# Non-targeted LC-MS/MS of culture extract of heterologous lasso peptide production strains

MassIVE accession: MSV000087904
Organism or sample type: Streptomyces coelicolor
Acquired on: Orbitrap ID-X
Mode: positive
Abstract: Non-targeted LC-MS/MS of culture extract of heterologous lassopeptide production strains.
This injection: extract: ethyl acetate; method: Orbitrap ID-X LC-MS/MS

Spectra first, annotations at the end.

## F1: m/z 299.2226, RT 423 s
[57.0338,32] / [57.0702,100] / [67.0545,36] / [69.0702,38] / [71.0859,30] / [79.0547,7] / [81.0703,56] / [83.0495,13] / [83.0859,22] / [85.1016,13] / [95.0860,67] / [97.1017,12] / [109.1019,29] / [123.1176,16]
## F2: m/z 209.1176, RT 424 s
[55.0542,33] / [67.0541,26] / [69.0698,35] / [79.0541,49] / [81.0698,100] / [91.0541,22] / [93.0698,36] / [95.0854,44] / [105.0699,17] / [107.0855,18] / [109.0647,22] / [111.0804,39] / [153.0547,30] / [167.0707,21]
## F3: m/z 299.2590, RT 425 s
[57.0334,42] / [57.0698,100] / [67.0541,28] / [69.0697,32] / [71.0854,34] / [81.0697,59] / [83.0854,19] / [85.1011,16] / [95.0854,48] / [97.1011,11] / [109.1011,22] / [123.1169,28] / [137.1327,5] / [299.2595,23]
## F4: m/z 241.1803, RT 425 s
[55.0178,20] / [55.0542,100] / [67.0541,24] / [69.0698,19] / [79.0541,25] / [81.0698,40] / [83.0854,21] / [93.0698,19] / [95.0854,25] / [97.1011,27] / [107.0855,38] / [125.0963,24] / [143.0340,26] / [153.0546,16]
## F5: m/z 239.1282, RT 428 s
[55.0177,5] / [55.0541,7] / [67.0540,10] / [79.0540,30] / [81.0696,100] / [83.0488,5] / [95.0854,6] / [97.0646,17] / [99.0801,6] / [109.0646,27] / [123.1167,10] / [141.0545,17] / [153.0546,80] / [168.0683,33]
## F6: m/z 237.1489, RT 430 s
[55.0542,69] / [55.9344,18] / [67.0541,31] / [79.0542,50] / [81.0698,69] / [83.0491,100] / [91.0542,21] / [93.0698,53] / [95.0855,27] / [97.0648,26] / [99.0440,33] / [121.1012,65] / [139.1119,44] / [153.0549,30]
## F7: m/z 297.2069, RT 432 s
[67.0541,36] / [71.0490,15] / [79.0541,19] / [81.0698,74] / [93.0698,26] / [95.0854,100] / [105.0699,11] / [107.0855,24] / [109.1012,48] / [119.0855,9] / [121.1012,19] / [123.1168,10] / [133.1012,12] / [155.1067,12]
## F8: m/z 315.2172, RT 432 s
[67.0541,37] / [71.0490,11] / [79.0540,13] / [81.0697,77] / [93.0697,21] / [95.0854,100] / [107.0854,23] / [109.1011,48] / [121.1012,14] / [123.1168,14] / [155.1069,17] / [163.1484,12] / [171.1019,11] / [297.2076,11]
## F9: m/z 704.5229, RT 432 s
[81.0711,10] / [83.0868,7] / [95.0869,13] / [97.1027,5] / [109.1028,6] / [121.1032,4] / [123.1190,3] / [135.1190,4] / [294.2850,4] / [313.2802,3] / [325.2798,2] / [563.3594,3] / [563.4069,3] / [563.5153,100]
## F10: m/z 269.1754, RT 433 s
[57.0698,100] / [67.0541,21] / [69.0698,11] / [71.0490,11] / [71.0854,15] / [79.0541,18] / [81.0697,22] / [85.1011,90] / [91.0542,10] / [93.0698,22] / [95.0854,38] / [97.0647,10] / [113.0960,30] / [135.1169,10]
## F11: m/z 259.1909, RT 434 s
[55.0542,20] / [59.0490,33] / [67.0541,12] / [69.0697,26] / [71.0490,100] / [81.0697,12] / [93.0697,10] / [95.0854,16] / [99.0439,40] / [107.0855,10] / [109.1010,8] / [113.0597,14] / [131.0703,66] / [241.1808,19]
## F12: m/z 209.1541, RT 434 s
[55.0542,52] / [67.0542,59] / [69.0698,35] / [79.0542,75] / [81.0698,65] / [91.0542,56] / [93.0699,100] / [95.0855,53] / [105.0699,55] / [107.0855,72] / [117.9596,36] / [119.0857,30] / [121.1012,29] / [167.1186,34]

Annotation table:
F1 (299.2226): The ion is C17H31O4+. Estimated probability 1.00.
Possible structures for C17H30O4 [M+H]+ (probability): CCCCCCCCCCCC(=O)C1C(=O)OCC1CO (in silico) (12%) | something else (88%)
Assigned peaks: m/z 123.1176 C9H15+ | m/z 109.1019 C8H13+ | m/z 97.1017 C7H13+ | m/z 95.0860 C7H11+ | m/z 85.1016 C6H13+ | m/z 83.0859 C6H11+ | m/z 83.0495 C5H7O+ | m/z 81.0703 C6H9+ | m/z 79.0547 C6H7+ | m/z 71.0859 C5H11+ | m/z 69.0702 C5H9+ | m/z 67.0545 C5H7+ | m/z 57.0702 C4H9+ | m/z 57.0338 C3H5O+
F2 (209.1176): The ion is C12H17O3+. Estimated probability 0.99.
Assigned peaks: m/z 167.0707 C9H11O3+ | m/z 153.0547 C8H9O3+ | m/z 111.0804 C7H11O+ | m/z 109.0647 C7H9O+ | m/z 107.0855 C8H11+ | m/z 105.0699 C8H9+ | m/z 95.0854 C7H11+ | m/z 93.0698 C7H9+ | m/z 91.0541 C7H7+ | m/z 81.0698 C6H9+ | m/z 79.0541 C6H7+ | m/z 69.0698 C5H9+ | m/z 67.0541 C5H7+ | m/z 55.0542 C4H7+
F3 (299.2590): The ion is C18H35O3+. Likely class: Glycerolipids.
Assigned peaks: m/z 299.2595 C18H35O3+ precursor | m/z 137.1327 C10H17+ | m/z 123.1169 C9H15+ | m/z 109.1011 C8H13+ | m/z 97.1011 C7H13+ | m/z 95.0854 C7H11+ | m/z 85.1011 C6H13+ | m/z 83.0854 C6H11+ | m/z 81.0697 C6H9+ | m/z 71.0854 C5H11+ | m/z 69.0697 C5H9+ | m/z 67.0541 C5H7+ | m/z 57.0698 C4H9+ | m/z 57.0334 C3H5O+
F4 (241.1803): Ion C14H25O3+, likely [M+H]+ of C14H24O3; structure open. Estimated probability 0.86.
Assigned peaks: m/z 125.0963 C8H13O+ | m/z 107.0855 C8H11+ | m/z 97.1011 C7H13+ | m/z 95.0854 C7H11+ | m/z 93.0698 C7H9+ | m/z 83.0854 C6H11+ | m/z 81.0698 C6H9+ | m/z 79.0541 C6H7+ | m/z 69.0698 C5H9+ | m/z 67.0541 C5H7+ | m/z 55.0542 C4H7+ | m/z 55.0178 C3H3O+
F5 (239.1282): Ion C13H19O4+, likely [M+H]+ of C13H18O4; structure open. Estimated probability 0.96.
Assigned peaks: m/z 153.0546 C8H9O3+ | m/z 141.0545 C7H9O3+ | m/z 123.1167 C9H15+ | m/z 109.0646 C7H9O+ | m/z 99.0801 C6H11O+ | m/z 97.0646 C6H9O+ | m/z 95.0854 C7H11+ | m/z 83.0488 C5H7O+ | m/z 81.0696 C6H9+ | m/z 79.0540 C6H7+ | m/z 67.0540 C5H7+ | m/z 55.0541 C4H7+ | m/z 55.0177 C3H3O+
F6 (237.1489): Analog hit: Jasmonic acid | CCC=CCC1C(=O)CCC1CC(=O)O | [M+H]+ | delta +26.0157 | +C2H2. That gives C14H20O3 ([M+H]+). The scaffold is a hypothesis.
Assigned peaks: m/z 121.1012 C9H13+ | m/z 99.0440 C5H7O2+ | m/z 97.0648 C6H9O+ | m/z 95.0855 C7H11+ | m/z 93.0698 C7H9+ | m/z 91.0542 C7H7+ | m/z 83.0491 C5H7O+ | m/z 81.0698 C6H9+ | m/z 79.0542 C6H7+ | m/z 67.0541 C5H7+ | m/z 55.0542 C4H7+
F7 (297.2069): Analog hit: FA 17:2;O | [M+H-H2O]+ | delta +31.9898 | +O2. Ion formula C17H29O4+. Likely change: two more oxygens. Treat the relationship as a lead only.
Assigned peaks: m/z 155.1067 C9H15O2+ | m/z 133.1012 C10H13+ | m/z 123.1168 C9H15+ | m/z 121.1012 C9H13+ | m/z 119.0855 C9H11+ | m/z 109.1012 C8H13+ | m/z 107.0855 C8H11+ | m/z 105.0699 C8H9+ | m/z 95.0854 C7H11+ | m/z 93.0698 C7H9+ | m/z 81.0698 C6H9+ | m/z 79.0541 C6H7+ | m/z 71.0490 C4H7O+ | m/z 67.0541 C5H7+
F8 (315.2172): The ion is C17H31O5+. Estimated probability 1.00.
Assigned peaks: m/z 171.1019 C9H15O3+ | m/z 163.1484 C12H19+ | m/z 155.1069 C9H15O2+ | m/z 123.1168 C9H15+ | m/z 121.1012 C9H13+ | m/z 109.1011 C8H13+ | m/z 107.0854 C8H11+ | m/z 95.0854 C7H11+ | m/z 93.0697 C7H9+ | m/z 81.0697 C6H9+ | m/z 79.0540 C6H7+ | m/z 71.0490 C4H7O+ | m/z 67.0541 C5H7+
F9 (704.5229): The ion is C38H75NO8P+. Likely class: Glycerophospholipids.
Assigned peaks: m/z 563.5153 C33H72O4P+
F10 (269.1754): Ion C15H25O4+, likely [M+H]+ of C15H24O4; structure open. Estimated probability 0.83.
Assigned peaks: m/z 135.1169 C10H15+ | m/z 113.0960 C7H13O+ | m/z 97.0647 C6H9O+ | m/z 95.0854 C7H11+ | m/z 93.0698 C7H9+ | m/z 91.0542 C7H7+ | m/z 85.1011 C6H13+ | m/z 81.0697 C6H9+ | m/z 79.0541 C6H7+ | m/z 71.0854 C5H11+ | m/z 71.0490 C4H7O+ | m/z 69.0698 C5H9+ | m/z 67.0541 C5H7+ | m/z 57.0698 C4H9+
F11 (259.1909): Ion C14H27O4+, likely [M+H]+ of C14H26O4; structure open.
Assigned peaks: m/z 131.0703 C6H11O3+ | m/z 113.0597 C6H9O2+ | m/z 109.1010 C8H13+ | m/z 107.0855 C8H11+ | m/z 99.0439 C5H7O2+ | m/z 95.0854 C7H11+ | m/z 93.0697 C7H9+ | m/z 81.0697 C6H9+ | m/z 71.0490 C4H7O+ | m/z 69.0697 C5H9+ | m/z 67.0541 C5H7+ | m/z 59.0490 C3H7O+ | m/z 55.0542 C4H7+
F12 (209.1541): Precursor ion composition C13H21O2+; no structure assigned.
Assigned peaks: m/z 121.1012 C9H13+ | m/z 119.0857 C9H11+ | m/z 107.0855 C8H11+ | m/z 105.0699 C8H9+ | m/z 95.0855 C7H11+ | m/z 93.0699 C7H9+ | m/z 91.0542 C7H7+ | m/z 81.0698 C6H9+ | m/z 79.0542 C6H7+ | m/z 69.0698 C5H9+ | m/z 67.0542 C5H7+ | m/z 55.0542 C4H7+
